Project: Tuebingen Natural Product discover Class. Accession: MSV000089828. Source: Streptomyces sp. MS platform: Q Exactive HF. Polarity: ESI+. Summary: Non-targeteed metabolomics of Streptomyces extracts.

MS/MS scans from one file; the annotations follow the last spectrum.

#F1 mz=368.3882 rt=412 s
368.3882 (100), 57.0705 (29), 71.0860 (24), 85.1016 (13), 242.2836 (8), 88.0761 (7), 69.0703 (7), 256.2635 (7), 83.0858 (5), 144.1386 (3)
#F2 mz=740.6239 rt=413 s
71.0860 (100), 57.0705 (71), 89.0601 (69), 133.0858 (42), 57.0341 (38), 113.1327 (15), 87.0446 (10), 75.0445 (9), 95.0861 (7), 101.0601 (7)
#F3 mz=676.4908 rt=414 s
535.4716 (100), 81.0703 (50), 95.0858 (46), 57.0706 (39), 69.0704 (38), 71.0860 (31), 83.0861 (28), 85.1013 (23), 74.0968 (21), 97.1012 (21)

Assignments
F1 (368.3882): Likely formula C24H49NO ([M+H]+, ion C24H50NO+). Likely class: Fatty Acyls. Estimated probability 0.99.
Chance of each structure for C24H49NO [M+H]+: 2-ethyl-N,N-bis(2-ethylhexyl)hexanamide, CCCCC(CC)CN(CC(CC)CCCC)C(=O)C(CC)CCCC 0.15; 2-ethyl-N,N-dioctylhexanamide, CCCCCCCCN(CCCCCCCC)C(=O)C(CC)CCCC 0.11; not listed 0.74
Peak formulas, by exact mass: 57.0705 = C4H9+; 69.0703 = C5H9+; 71.0860 = C5H11+; 83.0858 = C6H11+; 85.1016 = C6H13+; 88.0761 = C4H10NO+; 144.1386 = C8H18NO+; 256.2635 = C16H34NO+ loss of C8H16; 368.3882 = precursor
F2 (740.6239): Likely formula C40H82O10 ([M+NH4]+, ion C40H86NO10+). Estimated probability 0.91.
Peak formulas, by exact mass: 57.0341 = C3H5O+; 57.0705 = C4H9+; 71.0860 = C5H11+; 75.0445 = C3H7O2+; 87.0446 = C4H7O2+; 95.0861 = C7H11+; 101.0601 = C5H9O2+; 113.1327 = C8H17+
F3 (676.4908): [M+H]+ of PE 31:1, C36H70NO8P (rule-based lipid annotation).
Peak formulas, by exact mass: 57.0706 = C4H9+; 69.0704 = C5H9+; 71.0860 = C5H11+; 74.0968 = C4H12N+; 81.0703 = C6H9+; 83.0861 = C6H11+; 85.1013 = C6H13+; 95.0858 = C7H11+; 97.1012 = C7H13+
